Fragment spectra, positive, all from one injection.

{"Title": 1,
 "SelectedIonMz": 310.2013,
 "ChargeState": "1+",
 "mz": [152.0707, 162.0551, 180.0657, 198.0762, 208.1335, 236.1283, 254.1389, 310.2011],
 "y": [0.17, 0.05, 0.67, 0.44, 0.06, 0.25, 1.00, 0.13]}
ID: Composition C17H28NO4+; not identified further. Confidence 0.98. RT 7.7 min.
Peak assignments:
  152.0707: C8H10NO2+
  162.0551: C9H8NO2+
  180.0657: C9H10NO3+
  198.0762: C9H12NO4+
  208.1335: C12H18NO2+
  236.1283: C13H18NO3+ loss of C4H10O
  254.1389: C13H20NO4+ loss of C4H8
  310.2011: precursor

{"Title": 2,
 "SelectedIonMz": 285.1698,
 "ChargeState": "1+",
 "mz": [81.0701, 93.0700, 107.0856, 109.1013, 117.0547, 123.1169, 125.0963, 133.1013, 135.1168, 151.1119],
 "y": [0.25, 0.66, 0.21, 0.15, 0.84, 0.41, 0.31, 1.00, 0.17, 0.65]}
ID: Composition C15H25O5+; not identified further. Confidence 1.00. RT 8.3 min.
Peak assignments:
  81.0701: C6H9+
  93.0700: C7H9+
  107.0856: C8H11+
  109.1013: C8H13+
  117.0547: C5H9O3+
  123.1169: C9H15+
  125.0963: C8H13O+
  133.1013: C10H13+
  135.1168: C10H15+
  151.1119: C10H15O+

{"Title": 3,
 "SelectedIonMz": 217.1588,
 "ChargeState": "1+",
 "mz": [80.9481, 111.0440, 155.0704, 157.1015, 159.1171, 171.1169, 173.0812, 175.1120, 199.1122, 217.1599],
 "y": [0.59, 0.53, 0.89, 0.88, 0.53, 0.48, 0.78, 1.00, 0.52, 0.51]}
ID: Composition C15H21O+; not identified further. Confidence 0.99. RT 8.1 min.
Peak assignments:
  157.1015: C12H13+ loss of C3H8O
  159.1171: C12H15+ loss of C3H6O
  171.1169: C13H15+ loss of C2H6O
  175.1120: C12H15O+ loss of C3H6
  217.1599: precursor

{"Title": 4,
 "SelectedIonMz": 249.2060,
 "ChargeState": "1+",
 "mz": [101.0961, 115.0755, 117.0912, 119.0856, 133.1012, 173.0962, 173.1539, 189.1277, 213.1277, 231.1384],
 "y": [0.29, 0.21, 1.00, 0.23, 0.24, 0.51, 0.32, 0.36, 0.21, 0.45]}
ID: C13H29O4+; most likely C13H28O4 as [M+H]+. No structure assigned. Likely class: Organooxygen compounds. Confidence 0.92. RT 8.1 min.
Peak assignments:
  101.0961: C6H13O+
  115.0755: C6H11O2+
  117.0912: C6H13O2+
  119.0856: C9H11+
  133.1012: C10H13+
  173.1539: C10H21O2+ loss of C3H8O2

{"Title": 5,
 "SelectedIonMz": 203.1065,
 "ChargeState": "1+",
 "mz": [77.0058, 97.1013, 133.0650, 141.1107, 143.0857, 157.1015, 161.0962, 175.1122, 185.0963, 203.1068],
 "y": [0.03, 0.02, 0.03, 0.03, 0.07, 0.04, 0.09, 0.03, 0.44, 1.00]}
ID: Composition C13H15O2+; not identified further. Confidence 1.00. RT 8.1 min.
Peak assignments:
  133.0650: C9H9O+ loss of C4H6O
  143.0857: C11H11+ loss of C2H4O2
  157.1015: C12H13+ loss of CH2O2
  161.0962: C11H13O+ loss of C2H2O
  175.1122: C12H15O+ loss of CO
  185.0963: C13H13O+ loss of H2O
  203.1068: precursor

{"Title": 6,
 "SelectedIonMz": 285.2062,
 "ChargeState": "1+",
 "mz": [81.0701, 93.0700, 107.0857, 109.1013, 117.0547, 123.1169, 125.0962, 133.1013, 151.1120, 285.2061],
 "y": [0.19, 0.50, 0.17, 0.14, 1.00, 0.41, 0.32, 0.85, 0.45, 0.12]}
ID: Composition C16H29O4+; not identified further. Confidence 0.99. RT 8.4 min.
Peak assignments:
  81.0701: C6H9+
  93.0700: C7H9+
  107.0857: C8H11+
  109.1013: C8H13+
  117.0547: C5H9O3+
  123.1169: C9H15+
  125.0962: C8H13O+
  133.1013: C10H13+
  151.1120: C10H15O+
  285.2061: precursor

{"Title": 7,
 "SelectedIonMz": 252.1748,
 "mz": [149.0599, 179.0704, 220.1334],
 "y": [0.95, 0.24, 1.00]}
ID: Unknown. RT 7.3 min.

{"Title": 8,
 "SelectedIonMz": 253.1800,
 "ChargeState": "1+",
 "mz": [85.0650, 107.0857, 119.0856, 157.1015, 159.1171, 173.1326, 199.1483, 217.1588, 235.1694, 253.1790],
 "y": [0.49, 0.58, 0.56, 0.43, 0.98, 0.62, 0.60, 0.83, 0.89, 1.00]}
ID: C15H25O3+; most likely C15H24O3 as [M+H]+. No structure assigned. Confidence 0.82. RT 7.8 min.
Peak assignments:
  85.0650: C5H9O+
  107.0857: C8H11+
  119.0856: C9H11+
  157.1015: C12H13+ loss of C3H12O3
  159.1171: C12H15+ loss of C3H10O3
  173.1326: C13H17+ loss of C2H8O3
  199.1483: C15H19+ loss of 3 H2O
  217.1588: C15H21O+ loss of 2 H2O
  235.1694: C15H23O2+ loss of H2O
  253.1790: precursor

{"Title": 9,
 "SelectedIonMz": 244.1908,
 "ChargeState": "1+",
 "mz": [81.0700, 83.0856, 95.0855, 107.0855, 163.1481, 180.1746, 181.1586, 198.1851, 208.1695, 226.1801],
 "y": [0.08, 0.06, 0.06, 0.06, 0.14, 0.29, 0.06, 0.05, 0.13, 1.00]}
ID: C13H26NO3+; most likely C13H25NO3 as [M+H]+. No structure assigned. Likely class: Fatty Acyls. Confidence 0.99. RT 7.5 min.
Structure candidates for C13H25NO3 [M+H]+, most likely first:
  13-amino-13-oxotridecanoic acid, NC(=O)CCCCCCCCCCCC(=O)O (in silico): 0.21
  not listed: 0.79
Peak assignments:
  81.0700: C6H9+
  83.0856: C6H11+
  95.0855: C7H11+
  107.0855: C8H11+
  163.1481: C12H19+ loss of CH7NO3
  180.1746: C12H22N+ loss of CH2O2 + H2O
  181.1586: C12H21O+ loss of CH5NO2
  198.1851: C12H24NO+ loss of CH2O2
  208.1695: C13H22NO+ loss of 2 H2O
  226.1801: C13H24NO2+ loss of H2O

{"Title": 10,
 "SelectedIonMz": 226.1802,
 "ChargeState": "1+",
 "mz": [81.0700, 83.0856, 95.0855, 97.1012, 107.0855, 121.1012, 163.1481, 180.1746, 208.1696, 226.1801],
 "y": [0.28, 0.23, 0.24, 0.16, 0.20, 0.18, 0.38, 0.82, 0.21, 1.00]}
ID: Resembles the [M+H-H2O]+ spectrum of Brassylic acid (O=C(O)CCCCCCCCCCCC(=O)O, m/z 227.1642); the precursor differs by +HN -O. That gives C13H24NO2+. Probably O replaced by NH (such as acid to amide); the site is not known. Treat the relationship as a lead only. Possibly an in-source product of scan 9. RT 7.4 min.
Peak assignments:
  81.0700: C6H9+
  83.0856: C6H11+
  95.0855: C7H11+
  97.1012: C7H13+
  107.0855: C8H11+
  121.1012: C9H13+
  163.1481: C12H19+ loss of CH5NO2
  180.1746: C12H22N+ loss of CH2O2
  208.1696: C13H22NO+ loss of H2O
  226.1801: precursor

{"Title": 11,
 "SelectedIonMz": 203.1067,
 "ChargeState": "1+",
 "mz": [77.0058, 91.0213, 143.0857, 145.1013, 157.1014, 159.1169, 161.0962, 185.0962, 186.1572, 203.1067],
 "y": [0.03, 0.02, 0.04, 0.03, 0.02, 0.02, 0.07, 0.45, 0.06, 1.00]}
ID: Composition C13H15O2+; not identified further. Confidence 1.00. RT 7.7 min.
Peak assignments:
  143.0857: C11H11+ loss of C2H4O2
  145.1013: C11H13+ loss of C2H2O2
  157.1014: C12H13+ loss of CH2O2
  159.1169: C12H15+ loss of CO2
  161.0962: C11H13O+ loss of C2H2O
  185.0962: C13H13O+ loss of H2O
  203.1067: precursor

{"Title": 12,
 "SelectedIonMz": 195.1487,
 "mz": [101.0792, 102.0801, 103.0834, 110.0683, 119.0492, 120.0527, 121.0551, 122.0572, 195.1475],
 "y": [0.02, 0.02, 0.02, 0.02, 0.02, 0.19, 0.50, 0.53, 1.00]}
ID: No annotation. RT 8.0 min.

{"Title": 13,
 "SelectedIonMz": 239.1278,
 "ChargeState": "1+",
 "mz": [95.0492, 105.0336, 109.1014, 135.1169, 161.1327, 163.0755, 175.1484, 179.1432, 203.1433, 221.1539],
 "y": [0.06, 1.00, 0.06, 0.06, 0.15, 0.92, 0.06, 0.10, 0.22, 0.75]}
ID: C13H19O4+; most likely C13H18O4 as [M+H]+. No structure assigned. Likely class: Benzene and substituted derivatives. Confidence 0.94. RT 8.0 min.
Peak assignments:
  95.0492: C6H7O+
  105.0336: C7H5O+
  109.1014: C8H13+
  135.1169: C10H15+
  161.1327: C12H17+ loss of CH2O4
  163.0755: C10H11O2+ loss of C3H8O2

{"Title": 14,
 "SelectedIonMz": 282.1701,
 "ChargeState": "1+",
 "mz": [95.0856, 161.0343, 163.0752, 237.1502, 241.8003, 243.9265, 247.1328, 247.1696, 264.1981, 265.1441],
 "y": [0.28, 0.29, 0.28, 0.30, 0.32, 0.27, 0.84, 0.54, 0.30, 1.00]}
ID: Composition C15H24NO4+; not identified further. Confidence 0.98. RT 7.9 min.
Peak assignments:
  95.0856: C7H11+
  163.0752: C10H11O2+
  247.1328: C15H19O3+ loss of H2O + NH3
  265.1441: C15H21O4+ loss of NH3

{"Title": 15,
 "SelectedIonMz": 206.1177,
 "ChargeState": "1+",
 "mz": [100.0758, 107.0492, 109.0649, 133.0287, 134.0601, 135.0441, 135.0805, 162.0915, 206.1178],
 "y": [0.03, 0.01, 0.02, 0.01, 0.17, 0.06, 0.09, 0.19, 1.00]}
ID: Composition C12H16NO2+; not identified further. Confidence 1.00. RT 8.2 min.
Peak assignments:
  100.0758: C5H10NO+
  109.0649: C7H9O+ loss of C5H7NO
  134.0601: C8H8NO+ loss of C4H8O
  135.0441: C8H7O2+ loss of C4H9N
  135.0805: C9H11O+ loss of C3H5NO
  162.0915: C10H12NO+ loss of C2H4O
  206.1178: precursor

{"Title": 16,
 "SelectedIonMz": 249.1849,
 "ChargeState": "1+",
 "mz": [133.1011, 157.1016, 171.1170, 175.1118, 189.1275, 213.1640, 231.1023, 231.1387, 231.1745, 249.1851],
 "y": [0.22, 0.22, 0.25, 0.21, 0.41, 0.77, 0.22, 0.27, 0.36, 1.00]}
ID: Composition C16H25O2+; not identified further. Confidence 1.00. RT 7.5 min.
Peak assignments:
  133.1011: C10H13+
  171.1170: C13H15+ loss of C3H10O2
  175.1118: C12H15O+ loss of C4H10O
  189.1275: C13H17O+ loss of C3H8O
  213.1640: C16H21+ loss of 2 H2O
  231.1745: C16H23O+ loss of H2O
  249.1851: precursor

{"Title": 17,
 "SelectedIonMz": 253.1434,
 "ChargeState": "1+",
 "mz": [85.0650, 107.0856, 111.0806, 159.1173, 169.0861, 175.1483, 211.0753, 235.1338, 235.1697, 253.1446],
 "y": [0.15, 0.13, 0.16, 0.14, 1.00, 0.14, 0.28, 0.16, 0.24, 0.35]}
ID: Composition C14H21O4+; not identified further. Confidence 0.99. RT 7.6 min.
Peak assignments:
  85.0650: C5H9O+
  107.0856: C8H11+
  111.0806: C7H11O+
  159.1173: C12H15+ loss of C2H6O4
  169.0861: C9H13O3+ loss of C5H8O
  175.1483: C13H19+ loss of CH2O4
  235.1338: C14H19O3+ loss of H2O
  253.1446: precursor

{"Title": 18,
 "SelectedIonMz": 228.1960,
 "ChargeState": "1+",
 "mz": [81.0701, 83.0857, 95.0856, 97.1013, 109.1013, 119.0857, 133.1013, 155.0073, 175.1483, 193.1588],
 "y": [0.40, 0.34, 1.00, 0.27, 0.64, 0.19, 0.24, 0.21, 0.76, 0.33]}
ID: Composition C13H26NO2+; not identified further. Likely class: Fatty Acyls. Confidence 1.00. RT 8.2 min.
Peak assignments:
  81.0701: C6H9+
  83.0857: C6H11+
  95.0856: C7H11+
  97.1013: C7H13+
  109.1013: C8H13+
  119.0857: C9H11+
  133.1013: C10H13+ loss of C3H13NO2
  175.1483: C13H19+ loss of 2 H2O + NH3
  193.1588: C13H21O+ loss of H2O + NH3

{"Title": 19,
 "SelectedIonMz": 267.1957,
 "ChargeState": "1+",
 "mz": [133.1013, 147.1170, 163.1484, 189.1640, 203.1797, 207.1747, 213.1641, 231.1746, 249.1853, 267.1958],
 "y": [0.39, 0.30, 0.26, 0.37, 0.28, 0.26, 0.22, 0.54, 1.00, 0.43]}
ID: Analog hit: 12,15-dihydroxy-7-methyl-8-oxabicyclo[11.3.0]hexadeca-2,10-dien-9-one | CC1CCCC=CC2CC(O)CC2C(O)C=CC(=O)O1 | [M+H-H2O]+ | delta +4.0313 | +H4. Ion formula C16H27O3+. Suggests four more hydrogens. The formula is firmer than the structure. RT 8.4 min.
Peak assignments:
  133.1013: C10H13+
  147.1170: C11H15+
  163.1484: C12H19+
  189.1640: C14H21+ loss of C2H6O3
  203.1797: C15H23+ loss of CH2O2 + H2O
  207.1747: C14H23O+ loss of C2H4O2
  213.1641: C16H21+ loss of 3 H2O
  231.1746: C16H23O+ loss of 2 H2O
  249.1853: C16H25O2+ loss of H2O
  267.1958: precursor

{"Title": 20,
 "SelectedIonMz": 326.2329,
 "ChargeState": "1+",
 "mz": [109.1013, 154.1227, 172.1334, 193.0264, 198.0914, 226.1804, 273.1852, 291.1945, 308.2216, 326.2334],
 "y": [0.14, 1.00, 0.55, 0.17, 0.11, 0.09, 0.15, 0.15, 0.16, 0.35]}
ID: Composition C18H32NO4+; not identified further. Confidence 1.00. RT 7.9 min.
Peak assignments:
  109.1013: C8H13+
  154.1227: C9H16NO+
  172.1334: C9H18NO2+
  226.1804: C13H24NO2+
  273.1852: C18H25O2+ loss of 2 H2O + NH3
  308.2216: C18H30NO3+ loss of H2O
  326.2334: precursor

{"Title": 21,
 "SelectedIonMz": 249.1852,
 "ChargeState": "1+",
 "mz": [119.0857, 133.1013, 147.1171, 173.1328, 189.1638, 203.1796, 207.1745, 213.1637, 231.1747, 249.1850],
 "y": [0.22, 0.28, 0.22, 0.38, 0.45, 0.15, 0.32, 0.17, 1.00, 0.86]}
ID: Composition C16H25O2+; not identified further. Likely class: Prenol lipids. Confidence 1.00. RT 8.4 min.
Peak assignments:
  119.0857: C9H11+
  133.1013: C10H13+
  147.1171: C11H15+
  173.1328: C13H17+ loss of C3H8O2
  189.1638: C14H21+ loss of C2H4O2
  203.1796: C15H23+ loss of CH2O2
  207.1745: C14H23O+ loss of C2H2O
  213.1637: C16H21+ loss of 2 H2O
  231.1747: C16H23O+ loss of H2O
  249.1850: precursor

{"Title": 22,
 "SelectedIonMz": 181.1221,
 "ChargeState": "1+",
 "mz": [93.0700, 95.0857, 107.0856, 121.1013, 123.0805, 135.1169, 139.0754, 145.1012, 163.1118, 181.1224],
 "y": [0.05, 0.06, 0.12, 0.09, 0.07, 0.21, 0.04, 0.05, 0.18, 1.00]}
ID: Level 2: Dihydroactinidiolide | C11H16O2 | [M+H]+ | CC1(C)CCCC2(C)OC(=O)C=C12. Belongs to Benzofurans. RT 8.0 min.
Peak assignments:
  93.0700: C7H9+ loss of C4H8O2
  95.0857: C7H11+ loss of C4H6O2
  107.0856: C8H11+ loss of C3H6O2
  121.1013: C9H13+ loss of C2H4O2
  123.0805: C8H11O+ loss of C3H6O
  135.1169: C10H15+ loss of CH2O2
  139.0754: C8H11O2+ loss of C3H6
  145.1012: C11H13+ loss of 2 H2O
  163.1118: C11H15O+ loss of H2O
  181.1224: precursor

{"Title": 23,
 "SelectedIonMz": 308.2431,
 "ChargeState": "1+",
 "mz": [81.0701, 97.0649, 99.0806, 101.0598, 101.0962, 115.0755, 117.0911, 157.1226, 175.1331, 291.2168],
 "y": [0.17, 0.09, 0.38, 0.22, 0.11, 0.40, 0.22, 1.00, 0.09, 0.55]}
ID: C15H34NO5+; most likely C15H30O5 as [M+NH4]+. No structure assigned. Confidence 0.92. RT 7.5 min.
Peak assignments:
  81.0701: C6H9+
  97.0649: C6H9O+
  99.0806: C6H11O+
  101.0598: C5H9O2+
  101.0962: C6H13O+
  115.0755: C6H11O2+
  117.0911: C6H13O2+
  157.1226: C9H17O2+
  175.1331: C9H19O3+
  291.2168: C15H31O5+ loss of NH3

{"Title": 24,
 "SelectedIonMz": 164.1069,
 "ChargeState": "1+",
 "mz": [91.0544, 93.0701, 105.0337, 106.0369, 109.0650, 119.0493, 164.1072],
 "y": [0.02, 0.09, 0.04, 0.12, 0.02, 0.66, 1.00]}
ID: Composition C10H14NO+; not identified further. Likely class: Benzene and substituted derivatives. Confidence 1.00. RT 7.9 min.
Peak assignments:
  93.0701: C7H9+ loss of C3H5NO
  105.0337: C7H5O+ loss of C3H9N
  119.0493: C8H7O+ loss of C2H7N
  164.1072: precursor

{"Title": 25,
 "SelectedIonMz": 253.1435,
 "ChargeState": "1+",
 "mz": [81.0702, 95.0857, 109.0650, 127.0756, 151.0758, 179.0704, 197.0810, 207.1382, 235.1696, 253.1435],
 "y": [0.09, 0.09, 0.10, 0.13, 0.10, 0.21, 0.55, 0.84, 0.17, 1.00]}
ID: C14H21O4+; most likely C14H20O4 as [M+H]+. No structure assigned. Confidence 0.89. RT 8.3 min.
Peak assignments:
  81.0702: C6H9+
  95.0857: C7H11+
  109.0650: C7H9O+
  127.0756: C7H11O2+
  151.0758: C9H11O2+
  179.0704: C10H11O3+ loss of C4H10O
  197.0810: C10H13O4+ loss of C4H8
  207.1382: C13H19O2+ loss of CH2O2
  253.1435: precursor

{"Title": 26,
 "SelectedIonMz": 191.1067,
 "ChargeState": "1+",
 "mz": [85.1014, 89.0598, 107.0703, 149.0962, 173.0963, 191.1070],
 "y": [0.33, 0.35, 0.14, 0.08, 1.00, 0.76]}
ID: Composition C12H15O2+; not identified further. Confidence 1.00. RT 7.6 min.
Peak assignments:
  149.0962: C10H13O+ loss of C2H2O
  173.0963: C12H13O+ loss of H2O
  191.1070: precursor

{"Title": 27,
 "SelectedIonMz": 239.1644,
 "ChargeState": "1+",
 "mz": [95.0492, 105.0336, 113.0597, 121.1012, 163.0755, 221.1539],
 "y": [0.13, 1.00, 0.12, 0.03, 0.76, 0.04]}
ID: Composition C14H23O3+; not identified further. Confidence 0.96. RT 7.4 min.
Peak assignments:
  95.0492: C6H7O+
  105.0336: C7H5O+
  113.0597: C6H9O2+

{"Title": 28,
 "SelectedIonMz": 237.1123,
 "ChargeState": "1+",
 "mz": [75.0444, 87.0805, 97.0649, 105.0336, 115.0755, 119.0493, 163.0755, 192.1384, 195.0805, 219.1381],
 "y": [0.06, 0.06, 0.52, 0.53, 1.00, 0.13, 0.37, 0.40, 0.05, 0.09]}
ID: C13H17O4+; most likely C13H16O4 as [M+H]+. No structure assigned. Likely class: Benzene and substituted derivatives. Confidence 0.98. RT 8.2 min.
Peak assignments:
  75.0444: C3H7O2+
  87.0805: C5H11O+
  97.0649: C6H9O+
  105.0336: C7H5O+
  115.0755: C6H11O2+
  119.0493: C8H7O+
  163.0755: C10H11O2+ loss of C3H6O2

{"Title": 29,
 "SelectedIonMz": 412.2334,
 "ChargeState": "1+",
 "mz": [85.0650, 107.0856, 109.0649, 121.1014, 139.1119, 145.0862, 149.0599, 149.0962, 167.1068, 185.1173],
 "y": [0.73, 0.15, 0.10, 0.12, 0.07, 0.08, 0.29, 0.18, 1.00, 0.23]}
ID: Composition C21H34NO7+; not identified further. Confidence 0.90. RT 7.9 min.
Peak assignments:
  85.0650: C5H9O+
  107.0856: C8H11+
  109.0649: C7H9O+
  121.1014: C9H13+
  139.1119: C9H15O+
  145.0862: C7H13O3+
  149.0599: C9H9O2+
  149.0962: C10H13O+
  167.1068: C10H15O2+
  185.1173: C10H17O3+

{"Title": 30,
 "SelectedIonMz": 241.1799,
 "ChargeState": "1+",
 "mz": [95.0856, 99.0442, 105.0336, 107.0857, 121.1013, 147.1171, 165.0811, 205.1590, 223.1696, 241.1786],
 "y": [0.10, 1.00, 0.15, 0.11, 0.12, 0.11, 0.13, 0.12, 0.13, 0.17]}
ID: Composition C14H25O3+; not identified further. Confidence 1.00. RT 7.8 min.
Peak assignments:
  95.0856: C7H11+
  99.0442: C5H7O2+
  105.0336: C7H5O+
  107.0857: C8H11+
  121.1013: C9H13+
  147.1171: C11H15+ loss of C3H10O3
  205.1590: C14H21O+ loss of 2 H2O
  223.1696: C14H23O2+ loss of H2O
  241.1786: precursor

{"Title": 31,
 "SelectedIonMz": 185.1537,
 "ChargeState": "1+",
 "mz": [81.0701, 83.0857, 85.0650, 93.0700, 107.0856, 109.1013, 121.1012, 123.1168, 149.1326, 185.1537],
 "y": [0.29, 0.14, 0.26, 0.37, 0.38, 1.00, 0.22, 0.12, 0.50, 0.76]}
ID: C11H21O2+; most likely C11H20O2 as [M+H]+. No structure assigned. Confidence 0.91. RT 7.7 min.
Peak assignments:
  81.0701: C6H9+
  83.0857: C6H11+
  85.0650: C5H9O+
  93.0700: C7H9+ loss of C4H12O2
  107.0856: C8H11+ loss of C3H10O2
  109.1013: C8H13+ loss of C3H8O2
  121.1012: C9H13+ loss of C2H8O2
  123.1168: C9H15+ loss of C2H6O2
  149.1326: C11H17+ loss of 2 H2O
  185.1537: precursor

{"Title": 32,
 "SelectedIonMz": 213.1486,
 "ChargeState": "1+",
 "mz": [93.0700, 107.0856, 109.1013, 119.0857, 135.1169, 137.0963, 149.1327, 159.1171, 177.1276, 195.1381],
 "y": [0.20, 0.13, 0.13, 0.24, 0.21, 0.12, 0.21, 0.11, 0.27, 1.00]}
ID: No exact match. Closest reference: Loliolide, CC1(C)CC(O)CC2(C)OC(=O)C=C12 ([M+H]+ 197.1172), shifted by +16.0313 (+CH4). That gives C12H20O3 ([M+H]+). The scaffold is a hypothesis. RT 7.5 min.
Peak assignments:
  93.0700: C7H9+
  107.0856: C8H11+
  109.1013: C8H13+
  119.0857: C9H11+ loss of C3H10O3
  135.1169: C10H15+ loss of C2H6O3
  137.0963: C9H13O+ loss of C3H8O2
  149.1327: C11H17+ loss of CH2O2 + H2O
  159.1171: C12H15+ loss of 3 H2O
  177.1276: C12H17O+ loss of 2 H2O
  195.1381: C12H19O2+ loss of H2O

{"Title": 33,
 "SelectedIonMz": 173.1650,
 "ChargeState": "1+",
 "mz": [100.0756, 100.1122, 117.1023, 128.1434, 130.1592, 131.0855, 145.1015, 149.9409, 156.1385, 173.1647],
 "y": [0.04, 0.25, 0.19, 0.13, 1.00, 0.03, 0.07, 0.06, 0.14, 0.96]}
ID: C9H21N2O+; most likely C9H20N2O as [M+H]+. No structure assigned. Likely class: Organic carbonic acids and derivatives. Confidence 0.95. RT 7.3 min.
Structure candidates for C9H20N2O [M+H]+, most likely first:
  1,1-dibutylurea, CCCCN(CCCC)C(N)=O: 0.46
  not listed: 0.54
Peak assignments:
  100.0756: C5H10NO+ loss of C4H11N
  100.1122: C6H14N+ loss of C3H7NO
  117.1023: C5H13N2O+ loss of C4H8
  128.1434: C8H18N+ loss of CH3NO
  130.1592: C8H20N+ loss of HNCO
  156.1385: C9H18NO+ loss of NH3
  173.1647: precursor

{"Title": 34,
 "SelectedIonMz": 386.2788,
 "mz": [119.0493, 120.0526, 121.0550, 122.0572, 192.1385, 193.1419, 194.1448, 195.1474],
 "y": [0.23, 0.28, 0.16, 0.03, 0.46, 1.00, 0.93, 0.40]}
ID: Unassigned. RT 8.0 min.

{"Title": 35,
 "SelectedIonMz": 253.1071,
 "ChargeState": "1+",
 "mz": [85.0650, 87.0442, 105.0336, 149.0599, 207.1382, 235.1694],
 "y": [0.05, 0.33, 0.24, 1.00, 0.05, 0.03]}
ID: C13H17O5+; most likely C13H16O5 as [M+H]+. No structure assigned. Likely class: Benzene and substituted derivatives. Confidence 0.99. RT 8.0 min.
Structure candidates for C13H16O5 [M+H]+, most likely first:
  2-(2-acetyloxyethoxy)ethyl benzoate, CC(=O)OCCOCCOC(=O)c1ccccc1 (in silico): 0.17
  2-hydroxyethyl 2-(2-phenyl-1,3-dioxolan-2-yl)acetate, O=C(CC1(c2ccccc2)OCCO1)OCCO: 0.05
  not listed: 0.78
Peak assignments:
  85.0650: C5H9O+
  87.0442: C4H7O2+
  105.0336: C7H5O+
  149.0599: C9H9O2+

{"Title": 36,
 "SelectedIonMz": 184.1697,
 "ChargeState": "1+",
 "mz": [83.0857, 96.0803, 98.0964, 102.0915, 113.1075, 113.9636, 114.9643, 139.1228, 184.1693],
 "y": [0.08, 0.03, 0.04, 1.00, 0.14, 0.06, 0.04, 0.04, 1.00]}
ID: C11H22NO+; most likely C11H21NO as [M+H]+. No structure assigned. Confidence 0.92. RT 7.9 min.
Peak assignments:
  83.0857: C6H11+
  98.0964: C6H12N+ loss of C5H10O
  102.0915: C5H12NO+ loss of C6H10
  184.1693: precursor

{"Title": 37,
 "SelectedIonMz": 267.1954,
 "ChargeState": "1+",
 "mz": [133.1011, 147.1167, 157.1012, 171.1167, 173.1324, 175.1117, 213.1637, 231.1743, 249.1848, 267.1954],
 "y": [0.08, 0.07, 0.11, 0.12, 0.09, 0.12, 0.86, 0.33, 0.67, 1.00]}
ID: C16H27O3+; most likely C16H26O3 as [M+H]+. No structure assigned. Confidence 0.95. RT 7.5 min.
Peak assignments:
  133.1011: C10H13+
  147.1167: C11H15+
  171.1167: C13H15+ loss of C3H12O3
  173.1324: C13H17+ loss of C3H10O3
  213.1637: C16H21+ loss of 3 H2O
  231.1743: C16H23O+ loss of 2 H2O
  249.1848: C16H25O2+ loss of H2O
  267.1954: precursor

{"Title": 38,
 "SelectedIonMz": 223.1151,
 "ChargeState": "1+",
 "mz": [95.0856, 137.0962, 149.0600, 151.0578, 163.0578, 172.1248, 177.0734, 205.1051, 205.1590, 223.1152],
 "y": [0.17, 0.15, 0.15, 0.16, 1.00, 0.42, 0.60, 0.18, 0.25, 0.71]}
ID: Composition C13H19OS+; not identified further. Confidence 0.97. RT 8.1 min.
Peak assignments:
  95.0856: C7H11+
  137.0962: C9H13O+ loss of C4H6S
  151.0578: C9H11S+ loss of C4H8O
  163.0578: C10H11S+ loss of C3H8O
  172.1248: C13H16+•
  177.0734: C11H13S+ loss of C2H6O
  205.1051: C13H17S+ loss of H2O
  223.1152: precursor

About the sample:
Mass spectrometer: Q Exactive
Run type: blank
Title: Moorea2021 Diel PearlJam Recharge
MassIVE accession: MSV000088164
